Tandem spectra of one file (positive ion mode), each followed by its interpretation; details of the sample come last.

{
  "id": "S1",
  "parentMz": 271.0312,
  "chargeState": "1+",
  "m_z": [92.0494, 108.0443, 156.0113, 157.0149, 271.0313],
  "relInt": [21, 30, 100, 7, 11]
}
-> Peaks explained: 156.0113 C6H6NO2S+, 108.0443 C6H6NO+, 92.0494 C6H6N+. Level 2: sulfamethizole | C9H10N4O2S2 | [M+H]+ | c1(NS(=O)(=O)c2ccc(N)cc2)nnc(C)s1 Isomers are not excluded. (Benzenoids > Benzene and substituted derivatives). Elutes at 1.9 min.

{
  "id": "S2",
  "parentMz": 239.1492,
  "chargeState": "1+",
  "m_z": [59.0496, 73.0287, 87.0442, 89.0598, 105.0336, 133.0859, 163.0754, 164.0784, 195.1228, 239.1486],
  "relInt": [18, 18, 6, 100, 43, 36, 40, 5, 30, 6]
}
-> Fragment formulas: 195.1228 C8H19O5+, 133.0859 C6H13O3+, 105.0336 C7H5O+, 89.0598 C4H9O2+. Ion formula C10H23O6+; adduct and structure open. Class: Organooxygen compounds. Possibly formed in the source. (p = 1.00). Elutes at 2.0 min.

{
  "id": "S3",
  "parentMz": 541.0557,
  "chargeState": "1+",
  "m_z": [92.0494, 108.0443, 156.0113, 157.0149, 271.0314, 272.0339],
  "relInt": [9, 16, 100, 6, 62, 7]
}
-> Unassigned. Elutes at 1.9 min.

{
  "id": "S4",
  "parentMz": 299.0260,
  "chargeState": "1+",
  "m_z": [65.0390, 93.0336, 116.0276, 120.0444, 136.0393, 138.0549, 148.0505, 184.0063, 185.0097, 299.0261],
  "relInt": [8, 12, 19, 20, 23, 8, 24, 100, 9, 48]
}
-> Fragments: 184.0063 C7H6NO3S+, 148.0505 C7H6N3O+. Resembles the [M+H]+ spectrum of sulfamethizole (Cc1nnc(NS(=O)(=O)c2ccc(N)cc2)s1, m/z 271.0318); the precursor differs by +CO. Likely C10H10N4O3S2, observed as [M+H]+. Treat the relationship as a lead only. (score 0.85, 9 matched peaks). Elutes at 2.1 min.

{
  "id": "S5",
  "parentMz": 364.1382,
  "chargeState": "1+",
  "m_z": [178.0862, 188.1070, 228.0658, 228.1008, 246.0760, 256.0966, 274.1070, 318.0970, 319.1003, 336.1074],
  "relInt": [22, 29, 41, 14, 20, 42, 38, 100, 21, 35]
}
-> Fragments: 318.0970 C16H16NO6+, 256.0966 C15H14NO3+. C18H22NO7+; most likely C18H21NO7 as [M+H]+. No structure assigned. (p = 0.94). Elutes at 1.9 min.

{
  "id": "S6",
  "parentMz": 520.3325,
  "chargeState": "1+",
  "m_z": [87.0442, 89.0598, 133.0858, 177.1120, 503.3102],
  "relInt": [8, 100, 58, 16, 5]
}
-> Assigned ions: 177.1120 C8H17O4+, 133.0858 C6H13O3+, 89.0598 C4H9O2+. Neutral formula C22H46O12 ([M+NH4]+); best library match undecaethylene glycol, SMILES OCCOCCOCCOCCOCCOCCOCCOCCOCCOCCOCCO. No standard was run, so an isomer is possible. (Organic oxygen compounds / Organooxygen compounds). Elutes at 2.0 min.

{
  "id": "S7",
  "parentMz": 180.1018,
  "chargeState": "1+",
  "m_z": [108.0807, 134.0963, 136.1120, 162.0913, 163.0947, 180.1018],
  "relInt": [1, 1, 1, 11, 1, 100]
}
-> Main product ions: 162.0913 C10H12NO+, 136.1120 C9H14N+. C10H14NO2+; most likely C10H13NO2 as [M+H]+. No structure assigned. (p = 0.92). Elutes at 2.1 min.
Possible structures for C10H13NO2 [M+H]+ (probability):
- 1,4,5,6,7,8-hexahydrocyclohepta[b]pyrrole-2-carboxylic acid, O=C(O)c1cc2c([nH]1)CCCCC2 (0.10)
- not listed (0.90)

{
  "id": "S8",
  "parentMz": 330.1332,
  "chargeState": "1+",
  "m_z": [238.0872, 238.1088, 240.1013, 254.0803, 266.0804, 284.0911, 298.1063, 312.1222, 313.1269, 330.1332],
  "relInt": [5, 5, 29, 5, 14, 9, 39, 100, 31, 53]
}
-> Fragments: 312.1222 C18H18NO4+, 298.1063 C17H16NO4+, 240.1013 C15H14NO2+. Ion formula C18H20NO5+; adduct and structure open. (p = 0.95). Elutes at 2.0 min.
Possible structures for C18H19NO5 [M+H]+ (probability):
- Penicillidione A, CCC1=C(C)C(=O)C(C)(O)C(=O)C1=CNc1ccc(C(=O)O)cc1 (0.05)
- CCOC(=O)c1ccc(NC=C2C(=O)C(C)(O)C(=O)C=C2C)cc1 (0.05)
- not listed (0.90)

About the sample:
Species: Homo sapiens
Instrument: Q Exactive
Method: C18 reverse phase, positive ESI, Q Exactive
Extract: ethanol-water (9:1)
Run type: standard
